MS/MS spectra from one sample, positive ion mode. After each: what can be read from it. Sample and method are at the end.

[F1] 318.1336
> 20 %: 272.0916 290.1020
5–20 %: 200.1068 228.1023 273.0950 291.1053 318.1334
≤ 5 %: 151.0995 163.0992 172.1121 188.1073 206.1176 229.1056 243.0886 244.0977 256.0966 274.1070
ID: C17H20NO5+; most likely C17H19NO5 as [M+H]+. No structure assigned. Confidence 0.88. tR 1.9 min.
Peaks:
- 318.1334 C17H20NO5+ (precursor)
- 290.1020 C15H16NO5+
- 272.0916 C15H14NO4+
- 228.1023 C14H14NO2+
- 200.1068 C13H14NO+

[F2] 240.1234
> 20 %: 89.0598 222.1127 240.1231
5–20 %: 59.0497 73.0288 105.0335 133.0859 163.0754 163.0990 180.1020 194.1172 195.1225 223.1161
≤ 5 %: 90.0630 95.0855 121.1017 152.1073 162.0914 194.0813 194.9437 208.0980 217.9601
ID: Composition C12H18NO4+; not identified further. Confidence 0.97. tR 1.5 min.
Peaks:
- 240.1231 C12H18NO4+ (precursor)
- 222.1127 C12H16NO3+
- 194.1172 C11H16NO2+
- 180.1020 C10H14NO2+
- 163.0990 C10H13NO+•
- 163.0754 C10H11O2+
- 133.0859 C6H13O3+
- 105.0335 C7H5O+
- 89.0598 C4H9O2+
- 73.0288 C3H5O2+
- 59.0497 C3H7O+

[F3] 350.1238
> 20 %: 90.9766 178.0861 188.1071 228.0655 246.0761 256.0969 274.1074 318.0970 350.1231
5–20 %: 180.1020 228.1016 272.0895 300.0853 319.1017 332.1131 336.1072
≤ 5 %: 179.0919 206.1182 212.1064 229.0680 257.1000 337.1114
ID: Composition C17H20NO7+; not identified further. Confidence 1.00. tR 1.6 min.
Peaks:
- 350.1231 C17H20NO7+ (precursor)
- 336.1072 C16H18NO7+
- 332.1131 C17H18NO6+
- 318.0970 C16H16NO6+
- 274.1074 C15H16NO4+
- 256.0969 C15H14NO3+
- 246.0761 C13H12NO4+
- 228.1016 C14H14NO2+
- 228.0655 C13H10NO3+
- 206.1182 C12H16NO2+
- 188.1071 C12H14NO+
- 180.1020 C10H14NO2+
- 178.0861 C10H12NO2+

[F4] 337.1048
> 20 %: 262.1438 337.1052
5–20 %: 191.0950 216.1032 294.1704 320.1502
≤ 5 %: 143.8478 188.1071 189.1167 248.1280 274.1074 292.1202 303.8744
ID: No confident match or formula. tR 1.7 min.

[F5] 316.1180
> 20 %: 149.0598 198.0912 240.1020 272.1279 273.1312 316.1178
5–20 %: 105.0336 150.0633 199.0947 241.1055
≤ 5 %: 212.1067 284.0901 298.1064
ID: C17H18NO5+; most likely C17H17NO5 as [M+H]+. No structure assigned. Confidence 0.89. tR 1.8 min.
Peaks:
- 316.1178 C17H18NO5+ (precursor)
- 272.1279 C16H18NO3+
- 240.1020 C15H14NO2+
- 198.0912 C13H12NO+
- 149.0598 C9H9O2+
- 105.0336 C7H5O+

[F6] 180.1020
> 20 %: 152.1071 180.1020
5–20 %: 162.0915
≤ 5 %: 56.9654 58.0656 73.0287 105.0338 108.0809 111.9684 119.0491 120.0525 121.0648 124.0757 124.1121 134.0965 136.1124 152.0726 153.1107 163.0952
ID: Composition C10H14NO2+; not identified further. Confidence 1.00. tR 1.7 min.
Peaks:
- 180.1020 C10H14NO2+ (precursor)
- 162.0915 C10H12NO+
- 152.1071 C9H14NO+
- 136.1124 C9H14N+
- 134.0965 C9H12N+
- 124.0757 C7H10NO+

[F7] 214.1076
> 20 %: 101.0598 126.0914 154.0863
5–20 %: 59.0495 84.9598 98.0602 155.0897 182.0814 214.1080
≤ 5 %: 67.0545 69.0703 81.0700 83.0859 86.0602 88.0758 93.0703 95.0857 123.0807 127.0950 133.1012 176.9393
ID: C10H16NO4+; most likely C10H15NO4 as [M+H]+. No structure assigned. Confidence 0.92. tR 1.6 min.
Peaks:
- 214.1080 C10H16NO4+ (precursor)
- 182.0814 C9H12NO3+
- 154.0863 C8H12NO2+
- 126.0914 C7H12NO+
- 101.0598 C5H9O2+
- 98.0602 C5H8NO+
- 88.0758 C4H10NO+
- 86.0602 C4H8NO+
- 59.0495 C3H7O+

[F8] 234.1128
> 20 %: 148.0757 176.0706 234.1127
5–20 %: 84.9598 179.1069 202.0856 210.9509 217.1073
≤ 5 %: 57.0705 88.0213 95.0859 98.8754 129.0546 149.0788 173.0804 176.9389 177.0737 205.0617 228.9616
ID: Composition C13H16NO3+; not identified further. Confidence 1.00. tR 1.9 min.
Peaks:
- 234.1127 C13H16NO3+ (precursor)
- 202.0856 C12H12NO2+
- 179.1069 C11H15O2+
- 176.0706 C10H10NO2+
- 148.0757 C9H10NO+
- 129.0546 C6H9O3+
- 57.0705 C4H9+

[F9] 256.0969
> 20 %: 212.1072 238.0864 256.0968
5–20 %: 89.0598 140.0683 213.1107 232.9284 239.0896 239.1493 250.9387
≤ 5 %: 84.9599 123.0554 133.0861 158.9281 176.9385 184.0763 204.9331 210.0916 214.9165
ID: C15H14NO3+; most likely C15H13NO3 as [M+H]+. No structure assigned. Confidence 0.97. tR 1.7 min.
Peaks:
- 256.0968 C15H14NO3+ (precursor)
- 238.0864 C15H12NO2+
- 212.1072 C14H14NO+

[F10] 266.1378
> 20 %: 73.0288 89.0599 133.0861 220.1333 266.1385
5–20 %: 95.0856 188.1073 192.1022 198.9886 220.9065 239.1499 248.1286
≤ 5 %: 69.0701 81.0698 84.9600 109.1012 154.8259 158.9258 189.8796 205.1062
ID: Composition C14H20NO4+; not identified further. Confidence 1.00. tR 1.4 min.
Peaks:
- 266.1385 C14H20NO4+ (precursor)
- 248.1286 C14H18NO3+
- 220.1333 C13H18NO2+
- 192.1022 C11H14NO2+
- 188.1073 C12H14NO+
- 109.1012 C8H13+
- 95.0856 C7H11+
- 81.0698 C6H9+
- 73.0288 C3H5O2+
- 69.0701 C5H9+

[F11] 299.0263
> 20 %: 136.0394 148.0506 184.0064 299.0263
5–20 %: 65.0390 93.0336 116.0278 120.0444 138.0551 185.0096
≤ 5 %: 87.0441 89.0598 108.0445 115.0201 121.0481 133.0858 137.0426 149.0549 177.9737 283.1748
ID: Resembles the [M+H]+ spectrum of sulfamethizole (Cc1nnc(NS(=O)(=O)c2ccc(N)cc2)s1, m/z 271.0318); the precursor differs by +CO. That gives C10H10N4O3S2 ([M+H]+). The formula is firmer than the structure. tR 2.1 min.
Peaks:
- 299.0263 C10H11N4O3S2+ (precursor)
- 184.0064 C7H6NO3S+
- 177.9737 C3H4N3O2S2+
- 148.0506 C7H6N3O+
- 138.0551 C7H8NO2+
- 136.0394 C7H6NO2+
- 120.0444 C7H6NO+
- 116.0278 C3H6N3S+
- 108.0445 C6H6NO+
- 93.0336 C6H5O+
- 65.0390 C5H5+

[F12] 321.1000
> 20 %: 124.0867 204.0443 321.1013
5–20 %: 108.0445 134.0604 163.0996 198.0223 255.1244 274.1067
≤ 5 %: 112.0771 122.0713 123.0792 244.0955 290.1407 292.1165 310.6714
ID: [M+H]+ of C14H16N4O3S. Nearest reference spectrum N4-Acetylsulfamethazine, CC(O)=Nc1ccc(S(=O)(=O)Nc2nc(C)cc(C)n2)cc1; the fit is partial, so an isomer is as likely. Class: Benzenoids > Benzene and substituted derivatives. tR 2.0 min.
Peaks:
- 321.1013 C14H17N4O3S+ (precursor)
- 255.1244 C14H15N4O+
- 204.0443 C6H10N3O3S+
- 198.0223 C8H8NO3S+
- 134.0604 C8H8NO+
- 124.0867 C6H10N3+
- 123.0792 C6H9N3+•
- 122.0713 C6H8N3+

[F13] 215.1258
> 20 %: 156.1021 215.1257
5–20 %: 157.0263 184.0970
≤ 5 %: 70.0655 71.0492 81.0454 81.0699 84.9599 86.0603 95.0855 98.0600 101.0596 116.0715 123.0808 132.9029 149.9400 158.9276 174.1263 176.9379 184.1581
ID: No confident match or formula. tR 1.8 min.

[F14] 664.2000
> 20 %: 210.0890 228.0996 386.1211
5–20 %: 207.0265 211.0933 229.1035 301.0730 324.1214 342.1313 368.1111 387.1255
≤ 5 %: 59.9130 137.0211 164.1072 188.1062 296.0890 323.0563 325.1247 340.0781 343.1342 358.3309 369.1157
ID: Unassigned. tR 1.9 min.

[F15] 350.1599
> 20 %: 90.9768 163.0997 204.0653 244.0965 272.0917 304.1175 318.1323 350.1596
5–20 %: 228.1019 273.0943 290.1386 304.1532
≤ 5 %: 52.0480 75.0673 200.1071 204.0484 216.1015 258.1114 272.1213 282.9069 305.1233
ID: C18H24NO6+; most likely C18H23NO6 as [M+H]+. No structure assigned. Confidence 0.84. tR 1.6 min.
Peaks:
- 350.1596 C18H24NO6+ (precursor)
- 318.1323 C17H20NO5+
- 304.1532 C17H22NO4+
- 304.1175 C16H18NO5+
- 290.1386 C16H20NO4+
- 272.0917 C15H14NO4+
- 258.1114 C15H16NO3+
- 244.0965 C14H14NO3+
- 228.1019 C14H14NO2+
- 216.1015 C13H14NO2+
- 204.0653 C11H10NO3+
- 200.1071 C13H14NO+
- 163.0997 C10H13NO+•
Ranked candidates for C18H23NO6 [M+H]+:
- CCOC(=O)C1(C#N)C(c2ccccc2)C(OC)(OC)C1(OC)OC: 0.29
- not listed: 0.71

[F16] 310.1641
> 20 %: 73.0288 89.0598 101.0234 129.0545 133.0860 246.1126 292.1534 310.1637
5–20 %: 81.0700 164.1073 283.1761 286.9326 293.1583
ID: Best ion formula, uncertain: C16H24NO5+. Confidence 0.63. tR 1.5 min.
Peaks:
- 310.1637 C16H24NO5+ (precursor)
- 292.1534 C16H22NO4+
- 246.1126 C14H16NO3+
- 164.1073 C10H14NO+
- 133.0860 C6H13O3+
- 129.0545 C6H9O3+
- 101.0234 C4H5O3+
- 89.0598 C4H9O2+
- 81.0700 C6H9+
- 73.0288 C3H5O2+

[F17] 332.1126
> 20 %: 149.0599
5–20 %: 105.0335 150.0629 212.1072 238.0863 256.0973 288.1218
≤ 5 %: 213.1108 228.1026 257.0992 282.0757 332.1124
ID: Best ion formula, uncertain: C17H18NO6+. Confidence 0.85. tR 1.5 min.
Peaks:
- 332.1124 C17H18NO6+ (precursor)
- 256.0973 C15H14NO3+
- 238.0863 C15H12NO2+
- 212.1072 C14H14NO+
- 149.0599 C9H9O2+
- 105.0335 C7H5O+

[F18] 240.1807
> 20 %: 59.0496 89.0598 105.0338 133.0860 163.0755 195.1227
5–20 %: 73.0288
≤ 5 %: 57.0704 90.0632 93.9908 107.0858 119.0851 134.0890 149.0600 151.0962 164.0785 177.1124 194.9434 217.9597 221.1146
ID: C10H26NO5+; most likely C10H22O5 as [M+NH4]+. No structure assigned. Likely class: Organooxygen compounds. Confidence 0.93. tR 1.8 min.
Peaks:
- 195.1227 C8H19O5+
- 177.1124 C8H17O4+
- 89.0598 C4H9O2+
- 73.0288 C3H5O2+
- 59.0496 C3H7O+
Ranked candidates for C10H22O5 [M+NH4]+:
- 3,6,9,12-Tetraoxatetradecan-1-ol, CCOCCOCCOCCOCCO: 0.53
- not listed: 0.47

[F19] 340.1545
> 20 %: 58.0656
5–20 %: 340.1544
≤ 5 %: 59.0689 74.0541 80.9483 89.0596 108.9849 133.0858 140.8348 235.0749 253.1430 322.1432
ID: Best ion formula, uncertain: C20H22NO4+. Confidence 0.63. tR 2.1 min.
Peaks:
- 340.1544 C20H22NO4+ (precursor)
- 58.0656 C3H8N+

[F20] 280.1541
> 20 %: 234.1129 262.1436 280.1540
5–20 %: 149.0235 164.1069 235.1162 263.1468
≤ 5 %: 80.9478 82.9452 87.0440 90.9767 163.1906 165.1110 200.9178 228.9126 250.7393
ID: Composition C15H22NO4+; not identified further. Confidence 1.00. tR 1.6 min.
Peaks:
- 280.1540 C15H22NO4+ (precursor)
- 262.1436 C15H20NO3+
- 234.1129 C13H16NO3+
- 164.1069 C10H14NO+
- 149.0235 C8H5O3+

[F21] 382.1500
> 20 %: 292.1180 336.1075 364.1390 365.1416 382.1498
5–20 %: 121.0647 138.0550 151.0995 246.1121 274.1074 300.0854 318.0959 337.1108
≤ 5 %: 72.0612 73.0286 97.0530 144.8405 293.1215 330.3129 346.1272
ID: C18H24NO8+; most likely C18H23NO8 as [M+H]+. No structure assigned. Confidence 0.85. tR 1.5 min.
Peaks:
- 382.1498 C18H24NO8+ (precursor)
- 364.1390 C18H22NO7+
- 346.1272 C18H20NO6+
- 336.1075 C16H18NO7+
- 318.0959 C16H16NO6+
- 300.0854 C16H14NO5+
- 292.1180 C15H18NO5+
- 274.1074 C15H16NO4+
- 246.1121 C14H16NO3+
- 151.0995 C9H13NO+•
- 138.0550 C7H8NO2+
- 121.0647 C8H9O+

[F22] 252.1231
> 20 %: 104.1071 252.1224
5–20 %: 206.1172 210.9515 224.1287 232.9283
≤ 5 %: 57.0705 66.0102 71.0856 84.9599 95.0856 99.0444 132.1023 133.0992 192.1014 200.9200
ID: Composition C13H18NO4+; not identified further. Confidence 0.99. tR 1.4 min.
Peaks:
- 252.1224 C13H18NO4+ (precursor)
- 224.1287 C12H18NO3+
- 206.1172 C12H16NO2+
- 192.1014 C11H14NO2+
- 132.1023 C6H14NO2+
- 104.1071 C5H14NO+
- 99.0444 C5H7O2+
- 95.0856 C7H11+
- 71.0856 C5H11+
- 57.0705 C4H9+

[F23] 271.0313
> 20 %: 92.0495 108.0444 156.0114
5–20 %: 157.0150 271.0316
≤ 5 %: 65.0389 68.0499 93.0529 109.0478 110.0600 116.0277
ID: C9H10N4O2S2, seen as [M+H]+. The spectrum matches sulfamethizole, Cc1nnc(NS(=O)(=O)c2ccc(N)cc2)s1 (MSI level 2). tR 1.9 min.
Peaks:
- 271.0316 C9H11N4O2S2+ (precursor)
- 156.0114 C6H6NO2S+ (*S(=O)(=O)c1ccc(N)cc1)
- 116.0277 C3H6N3S+
- 110.0600 C6H8NO+
- 108.0444 C6H6NO+
- 92.0495 C6H6N+ (*c1ccc(N)cc1)
- 65.0389 C5H5+

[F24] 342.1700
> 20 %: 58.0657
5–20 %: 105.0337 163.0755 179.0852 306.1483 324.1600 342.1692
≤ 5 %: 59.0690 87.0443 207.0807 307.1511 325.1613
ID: Composition C20H24NO4+; not identified further. Confidence 1.00. tR 2.0 min.
Peaks:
- 342.1692 C20H24NO4+ (precursor)
- 324.1600 C20H22NO3+
- 306.1483 C20H20NO2+
- 207.0807 C15H11O+
- 179.0852 C14H11+
- 163.0755 C10H11O2+
- 105.0337 C7H5O+
- 58.0657 C3H8N+

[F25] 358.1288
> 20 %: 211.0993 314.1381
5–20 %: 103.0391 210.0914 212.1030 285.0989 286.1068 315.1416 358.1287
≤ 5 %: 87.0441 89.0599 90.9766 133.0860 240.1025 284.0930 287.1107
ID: C19H20NO6+ fits the precursor and fragments; [M+H]+ of C19H19NO6. Structure not assigned. tR 1.7 min.
Peaks:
- 358.1287 C19H20NO6+ (precursor)
- 314.1381 C18H20NO4+
- 286.1068 C16H16NO4+
- 211.0993 C14H13NO+•
- 210.0914 C14H12NO+
- 103.0391 C4H7O3+
- 89.0599 C4H9O2+

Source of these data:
Organism: Homo sapiens
Mass spectrometer: Q Exactive
Extract: ethanol-water (9:1)
Method: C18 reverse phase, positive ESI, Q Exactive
Run type: standard
MassIVE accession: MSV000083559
